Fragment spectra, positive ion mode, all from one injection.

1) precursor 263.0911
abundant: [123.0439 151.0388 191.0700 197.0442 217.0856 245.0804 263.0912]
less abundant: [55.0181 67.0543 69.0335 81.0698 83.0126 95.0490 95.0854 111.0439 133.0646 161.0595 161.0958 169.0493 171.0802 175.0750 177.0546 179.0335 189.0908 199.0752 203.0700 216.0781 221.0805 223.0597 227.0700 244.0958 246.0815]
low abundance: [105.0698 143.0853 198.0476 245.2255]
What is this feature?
The ion is C14H15O5+. Eluted at 198 s.
Annotated peaks: 55.0181 C3H3O+; 67.0543 C5H7+; 69.0335 C4H5O+; 81.0698 C6H9+; 83.0126 C4H3O2+; 95.0490 C6H7O+; 95.0854 C7H11+; 111.0439 C6H7O2+; 123.0439 C7H7O2+; 133.0646 C9H9O+; 143.0853 C11H11+; 151.0388 C8H7O3+; 161.0595 C10H9O2+; 161.0958 C11H13O+; 169.0493 C8H9O4+; 171.0802 C12H11O+; 175.0750 C11H11O2+; 177.0546 C10H9O3+; 179.0335 C9H7O4+; 189.0908 C12H13O2+; 191.0700 C11H11O3+; 197.0442 C9H9O5+; 199.0752 C13H11O2+; 203.0700 C12H11O3+; 217.0856 C13H13O3+; 221.0805 C12H13O4+; 223.0597 C11H11O5+; 227.0700 C14H11O3+; 245.0804 C14H13O4+; 263.0912 C14H15O5+ (precursor)

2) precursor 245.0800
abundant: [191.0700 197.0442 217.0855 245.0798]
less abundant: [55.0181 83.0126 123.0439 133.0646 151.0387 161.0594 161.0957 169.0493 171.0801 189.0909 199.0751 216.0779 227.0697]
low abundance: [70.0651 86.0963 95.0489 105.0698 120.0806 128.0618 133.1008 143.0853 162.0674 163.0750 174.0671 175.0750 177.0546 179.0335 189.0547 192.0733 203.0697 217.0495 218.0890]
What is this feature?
The ion is C14H13O4+. Eluted at 198 s.
Annotated peaks: 55.0181 C3H3O+; 83.0126 C4H3O2+; 95.0489 C6H7O+; 105.0698 C8H9+; 123.0439 C7H7O2+; 133.0646 C9H9O+; 143.0853 C11H11+; 151.0387 C8H7O3+; 161.0594 C10H9O2+; 161.0957 C11H13O+; 163.0750 C10H11O2+; 169.0493 C8H9O4+; 171.0801 C12H11O+; 175.0750 C11H11O2+; 177.0546 C10H9O3+; 179.0335 C9H7O4+; 189.0547 C11H9O3+; 189.0909 C12H13O2+; 191.0700 C11H11O3+; 199.0751 C13H11O2+; 203.0697 C12H11O3+; 216.0779 C13H12O3+•; 217.0495 C12H9O4+; 217.0855 C13H13O3+; 227.0697 C14H11O3+; 245.0798 C14H13O4+ (precursor)

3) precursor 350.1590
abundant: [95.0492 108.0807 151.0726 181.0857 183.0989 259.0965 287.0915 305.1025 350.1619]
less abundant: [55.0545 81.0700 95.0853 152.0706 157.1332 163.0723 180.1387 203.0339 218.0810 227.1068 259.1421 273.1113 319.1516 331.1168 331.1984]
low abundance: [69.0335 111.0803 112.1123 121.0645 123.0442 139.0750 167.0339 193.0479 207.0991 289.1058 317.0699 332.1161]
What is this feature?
The ion is C18H24NO6+. Eluted at 198 s.
Annotated peaks: 55.0545 C4H7+; 81.0700 C6H9+; 95.0492 C6H7O+; 95.0853 C7H11+; 111.0803 C7H11O+; 121.0645 C8H9O+; 152.0706 C8H10NO2+; 180.1387 C11H18NO+; 181.0857 C10H13O3+; 203.0339 C11H7O4+; 218.0810 C12H12NO3+; 227.1068 C15H15O2+; 259.0965 C15H15O4+; 273.1113 C16H17O4+; 287.0915 C16H15O5+; 289.1058 C16H17O5+; 305.1025 C16H17O6+; 350.1619 C18H24NO6+ (precursor)

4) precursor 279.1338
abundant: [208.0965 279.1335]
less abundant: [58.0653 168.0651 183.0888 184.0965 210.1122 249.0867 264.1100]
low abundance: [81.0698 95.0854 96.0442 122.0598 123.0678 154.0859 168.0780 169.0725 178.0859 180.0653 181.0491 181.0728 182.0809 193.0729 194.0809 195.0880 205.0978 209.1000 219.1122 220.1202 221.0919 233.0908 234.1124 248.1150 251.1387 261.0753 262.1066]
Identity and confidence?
Ion C14H19N2O4+; neutral C14H18N2O4, RDBE 7; structure open. Eluted at 199 s.
Annotated peaks: 58.0653 C3H8N+; 81.0698 C6H9+; 95.0854 C7H11+; 96.0442 C5H6NO+; 122.0598 C7H8NO+; 123.0678 C7H9NO+•; 154.0859 C8H12NO2+; 168.0651 C8H10NO3+; 168.0780 C9H12O3+•; 178.0859 C10H12NO2+; 180.0653 C9H10NO3+; 181.0491 C9H9O4+; 182.0809 C9H12NO3+; 183.0888 C9H13NO3+•; 184.0965 C9H14NO3+; 193.0729 C10H11NO3+•; 194.0809 C10H12NO3+; 205.0978 C11H13N2O2+; 208.0965 C11H14NO3+; 210.1122 C11H16NO3+; 219.1122 C12H15N2O2+; 220.1202 C12H16N2O2+•; 221.0919 C11H13N2O3+; 233.0908 C12H13N2O3+; 234.1124 C13H16NO3+; 249.0867 C12H13N2O4+; 251.1387 C13H19N2O3+; 262.1066 C14H16NO4+; 264.1100 C13H16N2O4+•; 279.1335 C14H19N2O4+ (precursor)

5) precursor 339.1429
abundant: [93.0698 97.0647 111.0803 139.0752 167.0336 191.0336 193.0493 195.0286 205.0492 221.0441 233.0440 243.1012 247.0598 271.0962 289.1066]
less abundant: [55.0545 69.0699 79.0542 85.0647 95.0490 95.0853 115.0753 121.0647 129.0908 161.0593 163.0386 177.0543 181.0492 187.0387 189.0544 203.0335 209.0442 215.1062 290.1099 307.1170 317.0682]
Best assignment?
Likely formula C17H22O7 ([M+H]+, ion C17H23O7+). Eluted at 199 s.
Annotated peaks: 55.0545 C4H7+; 69.0699 C5H9+; 79.0542 C6H7+; 85.0647 C5H9O+; 93.0698 C7H9+; 95.0490 C6H7O+; 95.0853 C7H11+; 97.0647 C6H9O+; 111.0803 C7H11O+; 115.0753 C6H11O2+; 121.0647 C8H9O+; 129.0908 C7H13O2+; 139.0752 C8H11O2+; 161.0593 C10H9O2+; 163.0386 C9H7O3+; 167.0336 C8H7O4+; 177.0543 C10H9O3+; 181.0492 C9H9O4+; 189.0544 C11H9O3+; 191.0336 C10H7O4+; 193.0493 C10H9O4+; 195.0286 C9H7O5+; 205.0492 C11H9O4+; 209.0442 C10H9O5+; 215.1062 C14H15O2+; 221.0441 C11H9O5+; 243.1012 C15H15O3+; 271.0962 C16H15O4+; 289.1066 C16H17O5+; 307.1170 C16H19O6+

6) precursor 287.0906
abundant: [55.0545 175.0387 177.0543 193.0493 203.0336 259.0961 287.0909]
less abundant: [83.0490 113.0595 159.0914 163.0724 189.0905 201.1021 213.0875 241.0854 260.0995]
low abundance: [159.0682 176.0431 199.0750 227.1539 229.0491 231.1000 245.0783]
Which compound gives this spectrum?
The ion is C16H15O5+. May be an in-source fragment of scan 3. Eluted at 199 s.
Annotated peaks: 55.0545 C4H7+; 83.0490 C5H7O+; 113.0595 C6H9O2+; 175.0387 C10H7O3+; 177.0543 C10H9O3+; 189.0905 C12H13O2+; 193.0493 C10H9O4+; 203.0336 C11H7O4+; 241.0854 C15H13O3+; 259.0961 C15H15O4+; 287.0909 C16H15O5+ (precursor)

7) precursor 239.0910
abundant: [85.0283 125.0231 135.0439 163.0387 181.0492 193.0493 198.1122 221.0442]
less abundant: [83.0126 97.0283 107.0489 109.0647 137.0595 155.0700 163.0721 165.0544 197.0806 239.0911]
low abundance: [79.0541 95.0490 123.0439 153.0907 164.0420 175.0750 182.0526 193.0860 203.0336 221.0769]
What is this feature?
Likely formula C12H14O5 ([M+H]+, ion C12H15O5+). Eluted at 200 s.
Annotated peaks: 83.0126 C4H3O2+; 85.0283 C4H5O2+; 95.0490 C6H7O+; 97.0283 C5H5O2+; 107.0489 C7H7O+; 109.0647 C7H9O+; 123.0439 C7H7O2+; 125.0231 C6H5O3+; 135.0439 C8H7O2+; 137.0595 C8H9O2+; 153.0907 C9H13O2+; 155.0700 C8H11O3+; 163.0387 C9H7O3+; 165.0544 C9H9O3+; 181.0492 C9H9O4+; 193.0493 C10H9O4+; 197.0806 C10H13O4+; 239.0911 C12H15O5+ (precursor)

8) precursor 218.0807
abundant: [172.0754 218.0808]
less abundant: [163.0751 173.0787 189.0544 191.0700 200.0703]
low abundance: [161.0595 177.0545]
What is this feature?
Likely formula C12H11NO3 ([M+H]+, ion C12H12NO3+). Eluted at 201 s.
Annotated peaks: 163.0751 C10H11O2+; 172.0754 C11H10NO+; 189.0544 C11H9O3+; 191.0700 C11H11O3+; 200.0703 C12H10NO2+; 218.0808 C12H12NO3+ (precursor)

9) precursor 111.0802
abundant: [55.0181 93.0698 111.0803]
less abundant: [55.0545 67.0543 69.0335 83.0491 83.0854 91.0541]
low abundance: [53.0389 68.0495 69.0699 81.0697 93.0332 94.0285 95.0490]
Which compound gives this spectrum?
The ion is C7H11O+. Possibly an in-source product of scan 5. Eluted at 201 s.
Annotated peaks: 55.0181 C3H3O+; 55.0545 C4H7+; 67.0543 C5H7+; 69.0335 C4H5O+; 69.0699 C5H9+; 81.0697 C6H9+; 83.0491 C5H7O+; 83.0854 C6H11+; 93.0698 C7H9+; 95.0490 C6H7O+; 111.0803 C7H11O+ (precursor)

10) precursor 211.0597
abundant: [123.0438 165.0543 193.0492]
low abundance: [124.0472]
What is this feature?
Likely formula C10H10O5 ([M+H]+, ion C10H11O5+). Eluted at 203 s.
Annotated peaks: 123.0438 C7H7O2+; 165.0543 C9H9O3+; 193.0492 C10H9O4+

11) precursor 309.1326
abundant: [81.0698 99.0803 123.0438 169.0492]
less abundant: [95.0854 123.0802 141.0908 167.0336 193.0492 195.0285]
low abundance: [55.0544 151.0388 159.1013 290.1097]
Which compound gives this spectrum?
The ion is C16H21O6+. Eluted at 203 s.
Annotated peaks: 81.0698 C6H9+; 95.0854 C7H11+; 99.0803 C6H11O+; 123.0438 C7H7O2+; 123.0802 C8H11O+; 141.0908 C8H13O2+; 151.0388 C8H7O3+; 167.0336 C8H7O4+; 169.0492 C8H9O4+; 193.0492 C10H9O4+; 195.0285 C9H7O5+

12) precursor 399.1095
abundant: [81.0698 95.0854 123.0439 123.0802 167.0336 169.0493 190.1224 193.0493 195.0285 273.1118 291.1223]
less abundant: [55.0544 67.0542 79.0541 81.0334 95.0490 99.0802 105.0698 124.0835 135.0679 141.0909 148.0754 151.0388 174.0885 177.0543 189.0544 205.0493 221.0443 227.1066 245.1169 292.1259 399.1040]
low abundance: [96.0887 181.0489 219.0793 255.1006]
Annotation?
Likely formula C18H22O8S ([M+H]+, ion C18H23O8S+). Likely class: Macrolides and analogues. Eluted at 204 s.
Ranked candidates for C18H22O8S [M+H]+: 0.11 CC1CCCC(S(=O)CC(=O)O)CC(=O)c2c(O)cc(O)cc2CC(=O)O1 (in silico); 0.04 CC1CCCC(SC(O)C(=O)O)CC(=O)c2c(O)cc(O)cc2CC(=O)O1 (in silico); 0.85 something else
Annotated peaks: 55.0544 C4H7+; 67.0542 C5H7+; 79.0541 C6H7+; 81.0334 C5H5O+; 81.0698 C6H9+; 95.0490 C6H7O+; 95.0854 C7H11+; 99.0802 C6H11O+; 105.0698 C8H9+; 123.0439 C7H7O2+; 123.0802 C8H11O+; 141.0909 C8H13O2+; 151.0388 C8H7O3+; 167.0336 C8H7O4+; 169.0493 C8H9O4+; 177.0543 C10H9O3+; 181.0489 C9H9O4+; 189.0544 C11H9O3+; 193.0493 C10H9O4+; 195.0285 C9H7O5+; 205.0493 C11H9O4+; 219.0793 C16H11O+; 221.0443 C11H9O5+; 227.1066 C15H15O2+; 245.1169 C15H17O3+; 255.1006 C16H15O3+; 273.1118 C16H17O4+; 291.1223 C16H19O5+

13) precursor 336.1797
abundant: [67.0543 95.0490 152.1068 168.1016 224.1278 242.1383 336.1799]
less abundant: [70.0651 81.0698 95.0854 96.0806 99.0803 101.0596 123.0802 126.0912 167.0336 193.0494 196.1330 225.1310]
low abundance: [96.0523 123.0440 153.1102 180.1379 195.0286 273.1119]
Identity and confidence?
Likely formula C18H25NO5 ([M+H]+, ion C18H26NO5+). Eluted at 204 s.
Annotated peaks: 67.0543 C5H7+; 70.0651 C4H8N+; 81.0698 C6H9+; 95.0490 C6H7O+; 95.0854 C7H11+; 96.0806 C6H10N+; 99.0803 C6H11O+; 101.0596 C5H9O2+; 123.0440 C7H7O2+; 123.0802 C8H11O+; 126.0912 C7H12NO+; 152.1068 C9H14NO+; 167.0336 C8H7O4+; 168.1016 C9H14NO2+; 193.0494 C10H9O4+; 195.0286 C9H7O5+; 196.1330 C11H18NO2+; 224.1278 C12H18NO3+; 242.1383 C12H20NO4+; 273.1119 C16H17O4+; 336.1799 C18H26NO5+ (precursor)

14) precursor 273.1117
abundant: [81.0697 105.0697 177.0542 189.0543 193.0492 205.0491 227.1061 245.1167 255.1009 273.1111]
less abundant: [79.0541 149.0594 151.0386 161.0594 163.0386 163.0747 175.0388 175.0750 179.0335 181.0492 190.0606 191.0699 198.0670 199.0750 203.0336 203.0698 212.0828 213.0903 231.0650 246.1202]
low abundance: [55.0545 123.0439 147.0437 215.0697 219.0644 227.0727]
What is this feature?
The ion is C16H17O4+. Eluted at 204 s.
Annotated peaks: 55.0545 C4H7+; 79.0541 C6H7+; 81.0697 C6H9+; 105.0697 C8H9+; 123.0439 C7H7O2+; 147.0437 C9H7O2+; 149.0594 C9H9O2+; 151.0386 C8H7O3+; 161.0594 C10H9O2+; 163.0386 C9H7O3+; 163.0747 C10H11O2+; 175.0388 C10H7O3+; 175.0750 C11H11O2+; 177.0542 C10H9O3+; 179.0335 C9H7O4+; 181.0492 C9H9O4+; 189.0543 C11H9O3+; 191.0699 C11H11O3+; 193.0492 C10H9O4+; 198.0670 C13H10O2+•; 199.0750 C13H11O2+; 203.0336 C11H7O4+; 203.0698 C12H11O3+; 205.0491 C11H9O4+; 213.0903 C14H13O2+; 215.0697 C13H11O3+; 219.0644 C12H11O4+; 227.1061 C15H15O2+; 231.0650 C13H11O4+; 245.1167 C15H17O3+; 255.1009 C16H15O3+; 273.1111 C16H17O4+ (precursor)

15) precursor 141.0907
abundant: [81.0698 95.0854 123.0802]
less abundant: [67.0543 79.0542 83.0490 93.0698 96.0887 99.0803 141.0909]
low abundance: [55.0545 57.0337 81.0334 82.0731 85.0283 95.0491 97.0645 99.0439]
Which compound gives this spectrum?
The ion is C8H13O2+. Eluted at 205 s.
Annotated peaks: 55.0545 C4H7+; 57.0337 C3H5O+; 67.0543 C5H7+; 79.0542 C6H7+; 81.0698 C6H9+; 83.0490 C5H7O+; 85.0283 C4H5O2+; 93.0698 C7H9+; 95.0854 C7H11+; 97.0645 C6H9O+; 99.0803 C6H11O+; 123.0802 C8H11O+; 141.0909 C8H13O2+ (precursor)

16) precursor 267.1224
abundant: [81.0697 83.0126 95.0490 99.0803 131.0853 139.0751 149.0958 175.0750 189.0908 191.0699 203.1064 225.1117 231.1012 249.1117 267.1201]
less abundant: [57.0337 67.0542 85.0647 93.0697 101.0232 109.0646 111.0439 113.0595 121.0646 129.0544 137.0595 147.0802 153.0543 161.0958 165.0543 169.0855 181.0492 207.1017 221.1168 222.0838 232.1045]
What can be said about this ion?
The ion is C14H19O5+. Eluted at 206 s.
Annotated peaks: 57.0337 C3H5O+; 67.0542 C5H7+; 81.0697 C6H9+; 83.0126 C4H3O2+; 85.0647 C5H9O+; 93.0697 C7H9+; 95.0490 C6H7O+; 99.0803 C6H11O+; 101.0232 C4H5O3+; 109.0646 C7H9O+; 111.0439 C6H7O2+; 113.0595 C6H9O2+; 121.0646 C8H9O+; 129.0544 C6H9O3+; 131.0853 C10H11+; 137.0595 C8H9O2+; 139.0751 C8H11O2+; 147.0802 C10H11O+; 149.0958 C10H13O+; 153.0543 C8H9O3+; 161.0958 C11H13O+; 165.0543 C9H9O3+; 169.0855 C9H13O3+; 175.0750 C11H11O2+; 181.0492 C9H9O4+; 189.0908 C12H13O2+; 191.0699 C11H11O3+; 203.1064 C13H15O2+; 207.1017 C12H15O3+; 221.1168 C13H17O3+; 225.1117 C12H17O4+; 231.1012 C14H15O3+; 249.1117 C14H17O4+; 267.1201 C14H19O5+ (precursor)

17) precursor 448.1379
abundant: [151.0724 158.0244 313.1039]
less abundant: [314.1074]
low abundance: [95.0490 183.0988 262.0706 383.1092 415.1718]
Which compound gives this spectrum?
Unknown. Eluted at 206 s.

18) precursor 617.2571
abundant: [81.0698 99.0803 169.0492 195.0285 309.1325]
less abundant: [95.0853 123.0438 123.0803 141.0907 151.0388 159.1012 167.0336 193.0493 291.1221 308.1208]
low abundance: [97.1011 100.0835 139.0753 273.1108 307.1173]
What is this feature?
The ion is C32H41O12+. Eluted at 206 s.
Ranked candidates for C16H20O6 [2M+H]+: 0.30 11-Hydroxycurvularin, CC1CCCC(O)CC(=O)c2c(O)cc(O)cc2CC(=O)O1; 0.05 CC1CCCC(O)CC(=O)Cc2cc(O)cc(O)c2C(=O)O1; 0.65 something else
Annotated peaks: 81.0698 C6H9+; 95.0853 C7H11+; 99.0803 C6H11O+; 123.0438 C7H7O2+; 123.0803 C8H11O+; 141.0907 C8H13O2+; 151.0388 C8H7O3+; 159.1012 C8H15O3+; 167.0336 C8H7O4+; 169.0492 C8H9O4+; 193.0493 C10H9O4+; 195.0285 C9H7O5+; 273.1108 C16H17O4+; 291.1221 C16H19O5+; 307.1173 C16H19O6+; 309.1325 C16H21O6+

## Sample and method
Organism listed for the study: Alternaria
Acquired on: Q Exactive
Material: fungal culture extract
Method: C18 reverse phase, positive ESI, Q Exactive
Time: 3 weeks
Extract: ethyl acetate
Data set: Chemical and Genetic Fungal Diversity
Repository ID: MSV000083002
